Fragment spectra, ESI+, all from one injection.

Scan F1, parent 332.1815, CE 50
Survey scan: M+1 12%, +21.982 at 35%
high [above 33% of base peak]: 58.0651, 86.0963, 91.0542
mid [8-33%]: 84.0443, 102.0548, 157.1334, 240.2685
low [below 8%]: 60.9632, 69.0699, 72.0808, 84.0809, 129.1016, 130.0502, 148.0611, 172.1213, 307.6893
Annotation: C14H26N3O6+; most likely C14H25N3O6 as [M+H]+. No structure assigned. Class: Polypeptides. Confidence 0.99. tR 538 s.
Possible structures for C14H25N3O6 [M+H]+ (probability): Ile-Ala-Glu, CCC(C)C(N)C(=O)NC(C)C(=O)NC(CCC(=O)O)C(=O)O (27%) | Ala-Ile-Glu, CCC(C)C(NC(=O)C(C)N)C(=O)NC(CCC(=O)O)C(=O)O (13%) | not listed (60%)
Peaks: 157.1334 C8H17N2O+ | 148.0611 C5H10NO4+ | 102.0548 C4H8NO2+ | 91.0542 C7H7+ | 86.0963 C5H12N+ | 84.0809 C5H10N+ | 84.0443 C4H6NO+ | 69.0699 C5H9+ | 58.0651 C3H8N+

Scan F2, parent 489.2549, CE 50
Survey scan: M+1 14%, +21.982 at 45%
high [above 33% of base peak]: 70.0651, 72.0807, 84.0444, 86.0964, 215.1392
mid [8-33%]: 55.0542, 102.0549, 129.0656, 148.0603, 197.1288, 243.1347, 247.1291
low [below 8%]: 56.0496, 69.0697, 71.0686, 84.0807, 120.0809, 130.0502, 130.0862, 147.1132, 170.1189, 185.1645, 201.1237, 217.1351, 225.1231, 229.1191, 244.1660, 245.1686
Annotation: The ion is C21H37N4O9+. Class: Polypeptides. Confidence 1.00. tR 540 s.
Peaks: 247.1291 C10H19N2O5+ | 244.1660 C11H22N3O3+ | 243.1347 C11H19N2O4+ | 215.1392 C10H19N2O3+ | 201.1237 C9H17N2O3+ | 197.1288 C10H17N2O2+ | 148.0603 C5H10NO4+ | 130.0502 C5H8NO3+ | 129.0656 C5H9N2O2+ | 102.0549 C4H8NO2+ | 86.0964 C5H12N+ | 84.0807 C5H10N+ | 84.0444 C4H6NO+ | 72.0807 C4H10N+ | 70.0651 C4H8N+ | 69.0697 C5H9+ | 55.0542 C4H7+

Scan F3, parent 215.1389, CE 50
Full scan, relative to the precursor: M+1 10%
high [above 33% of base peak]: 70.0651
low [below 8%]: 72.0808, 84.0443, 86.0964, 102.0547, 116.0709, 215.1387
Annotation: The ion is C10H19N2O3+. Class: Carboxylic acids and derivatives. Confidence 1.00. tR 535 s.
Peaks: 215.1387 C10H19N2O3+ precursor | 86.0964 C5H12N+ | 70.0651 C4H8N+

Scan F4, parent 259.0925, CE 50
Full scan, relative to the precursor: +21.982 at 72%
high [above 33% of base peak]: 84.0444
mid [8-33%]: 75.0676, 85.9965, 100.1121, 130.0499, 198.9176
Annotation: The ion is C10H15N2O6+. Class: Carboxylic acids and derivatives. Confidence 0.96. tR 541 s.
Possible structures (probability): .gamma.-Glutamyl-L-glutamic Acid, NC(CCC(=O)NC(CCC(=O)O)C(=O)O)C(=O)O as [M+H-H2O]+ (30%) | PyroGlu-Glu, O=C(O)CCC(NC(=O)C1CCC(=O)N1)C(=O)O as [M+H]+ (5%) | not listed (65%)
Peaks: 130.0499 C5H8NO3+ | 84.0444 C4H6NO+

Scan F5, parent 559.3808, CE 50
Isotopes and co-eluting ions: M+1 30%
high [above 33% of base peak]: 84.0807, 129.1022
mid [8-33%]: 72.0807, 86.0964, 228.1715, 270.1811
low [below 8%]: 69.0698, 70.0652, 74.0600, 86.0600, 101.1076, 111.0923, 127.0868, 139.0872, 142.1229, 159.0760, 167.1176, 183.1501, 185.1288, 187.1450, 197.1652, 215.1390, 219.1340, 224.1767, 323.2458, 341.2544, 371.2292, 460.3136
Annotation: C26H51N6O7+; most likely C26H50N6O7 as [M+H]+. No structure assigned. Class: Carboxylic acids and derivatives. Confidence 0.99. tR 536 s.
Peaks: 341.2544 C17H33N4O3+ | 270.1811 C13H24N3O3+ | 219.1340 C9H19N2O4+ | 215.1390 C10H19N2O3+ | 129.1022 C6H13N2O+ | 86.0964 C5H12N+ | 84.0807 C5H10N+ | 74.0600 C3H8NO+ | 72.0807 C4H10N+

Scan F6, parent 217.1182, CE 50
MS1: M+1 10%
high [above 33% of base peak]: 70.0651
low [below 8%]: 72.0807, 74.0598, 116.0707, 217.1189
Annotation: C9H17N2O4+; most likely C9H16N2O4 as [M+H]+. No structure assigned. Class: Carboxylic acids and derivatives. Confidence 1.00. tR 533 s.
Possible structures for C9H16N2O4 [M+H]+ (probability): prolylthreonine, CC(O)C(NC(=O)C1CCCN1)C(=O)O (47%) | H-thr-pro-oh, CC(O)C(N)C(=O)N1CCCC1C(=O)O (4%) | not listed (49%)
Peaks: 217.1189 C9H17N2O4+ precursor | 72.0807 C4H10N+ | 70.0651 C4H8N+

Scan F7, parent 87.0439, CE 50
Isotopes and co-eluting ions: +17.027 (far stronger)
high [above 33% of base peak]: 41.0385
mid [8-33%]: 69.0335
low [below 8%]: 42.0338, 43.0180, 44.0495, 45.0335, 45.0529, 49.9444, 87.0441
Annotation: C4H7O2+; most likely C4H6O2 as [M+H]+. No structure assigned. Confidence 1.00. tR 540 s.
Possible structures for C4H6O2 [M+H]+ (probability): Crotonic acid, CC=CC(=O)O (11%) | gamma-Butyrolactone, O=C1CCCO1 (8%) | Cyclopropane carboxylic acid, O=C(O)C1CC1 (8%) | Methacrylic acid, C=C(C)C(=O)O (4%) | beta-Butyrolactone, CC1CC(=O)O1 (4%) | not listed (65%)
Peaks: 87.0441 C4H7O2+ precursor | 69.0335 C4H5O+ (H2O lost) | 45.0335 C2H5O+ (C2H2O lost) | 41.0385 C3H5+ (CH2O2 lost)

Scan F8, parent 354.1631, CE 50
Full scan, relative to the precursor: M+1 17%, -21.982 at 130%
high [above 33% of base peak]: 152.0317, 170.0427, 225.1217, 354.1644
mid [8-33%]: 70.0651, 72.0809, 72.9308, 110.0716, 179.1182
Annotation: C14H25N3NaO6+; most likely C14H25N3O6 as [M+Na]+. No structure assigned. Confidence 0.98. tR 536 s.
Peaks: 354.1644 C14H25N3NaO6+ precursor | 225.1217 C9H18N2NaO3+ | 179.1182 C10H15N2O+ | 170.0427 C5H9NNaO4+ | 152.0317 C5H7NNaO3+ | 110.0716 C5H8N3+ | 72.0809 C4H10N+ | 70.0651 C4H8N+

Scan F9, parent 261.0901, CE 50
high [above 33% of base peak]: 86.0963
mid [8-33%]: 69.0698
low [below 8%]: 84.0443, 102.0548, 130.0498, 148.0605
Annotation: The ion is C10H17N2O4S+. Class: Carboxylic acids and derivatives. Confidence 0.96. tR 541 s.
Possible structures (probability): PyroGlu-Met, CSCCC(NC(=O)C1CCC(=O)N1)C(=O)O as [M+H]+ (16%) | Glu-Met, CSCCC(NC(=O)C(N)CCC(=O)O)C(=O)O as [M+H-H2O]+ (8%) | Met-Glu, CSCCC(N)C(=O)NC(CCC(=O)O)C(=O)O as [M+H-H2O]+ (5%) | not listed (71%)
Peaks: 148.0605 C5H10NO4+ | 86.0963 C5H12N+ | 84.0443 C4H6NO+ | 69.0698 C5H9+

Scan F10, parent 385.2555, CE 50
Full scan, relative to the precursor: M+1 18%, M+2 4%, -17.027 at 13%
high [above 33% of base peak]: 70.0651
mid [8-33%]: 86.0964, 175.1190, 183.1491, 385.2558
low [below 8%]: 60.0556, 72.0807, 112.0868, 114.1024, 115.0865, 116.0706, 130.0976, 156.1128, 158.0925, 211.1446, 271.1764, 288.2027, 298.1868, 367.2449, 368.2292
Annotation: C17H33N6O4+; most likely C17H32N6O4 as [M+H]+. No structure assigned. Class: Polypeptides. Confidence 1.00. tR 543 s.
Possible structures for C17H32N6O4 [M+H]+ (probability): prolylisoleucylarginine, CCC(C)C(NC(=O)C1CCCN1)C(=O)NC(CCCN=C(N)N)C(=O)O (34%) | Pro-Leu-Arg, CC(C)CC(NC(=O)C1CCCN1)C(=O)NC(CCCN=C(N)N)C(=O)O (5%) | not listed (61%)
Peaks: 385.2558 C17H33N6O4+ precursor | 368.2292 C17H30N5O4+ (NH3 lost) | 183.1491 C10H19N2O+ | 175.1190 C6H15N4O2+ | 158.0925 C6H12N3O2+ | 116.0706 C5H10NO2+ | 86.0964 C5H12N+ | 70.0651 C4H8N+

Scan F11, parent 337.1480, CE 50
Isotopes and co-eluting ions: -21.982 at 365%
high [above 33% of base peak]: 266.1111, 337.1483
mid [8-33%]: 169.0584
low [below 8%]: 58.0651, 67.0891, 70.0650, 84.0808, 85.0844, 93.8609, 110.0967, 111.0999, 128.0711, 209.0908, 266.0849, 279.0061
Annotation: C13H22N4NaO5+; most likely C13H22N4O5 as [M+Na]+. No structure assigned. Class: Polypeptides. Confidence 0.99. tR 543 s.
Possible structures for C13H22N4O5 [M+Na]+ (probability): CC(NC(=O)C1CCCN1C(=O)C(C)NC(=O)CN)C(=O)O (22%) | CC(N)C(=O)NCC(=O)N1CCCC1C(=O)NC(C)C(=O)O (in silico) (4%) | not listed (74%)
Peaks: 337.1483 C13H22N4NaO5+ precursor | 266.1111 C10H17N3NaO4+ (C3H5NO lost) | 169.0584 C5H10N2NaO3+ | 110.0967 C7H12N+ | 84.0808 C5H10N+ | 70.0650 C4H8N+ | 58.0651 C3H8N+

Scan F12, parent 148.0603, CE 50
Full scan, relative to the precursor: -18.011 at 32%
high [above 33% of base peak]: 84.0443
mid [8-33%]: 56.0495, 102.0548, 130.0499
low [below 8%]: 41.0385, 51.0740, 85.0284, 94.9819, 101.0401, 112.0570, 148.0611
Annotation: Level 2: glutamic acid | C5H9NO4 | [M+H]+ | OC(=O)CCC(N)C(=O)O. (Carboxylic acids and derivatives). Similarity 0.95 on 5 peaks. tR 535 s.
Peaks: 148.0611 C5H10NO4+ precursor | 130.0499 C5H8NO3+ (H2O lost) | 102.0548 C4H8NO2+ (CH2O2 lost) | 85.0284 C4H5O2+ (CH5NO2 lost) | 84.0443 C4H6NO+ (CH2O2 + H2O lost) | 56.0495 C3H6N+ (C2H4O4 lost)

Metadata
Organism: Escherichia coli
Acquired on: Thermo Orbitrap Exploris 240
Strain: clinical isolate
Time: 2 h
Dose: 4x MIC
Material: culture supernatant
Study: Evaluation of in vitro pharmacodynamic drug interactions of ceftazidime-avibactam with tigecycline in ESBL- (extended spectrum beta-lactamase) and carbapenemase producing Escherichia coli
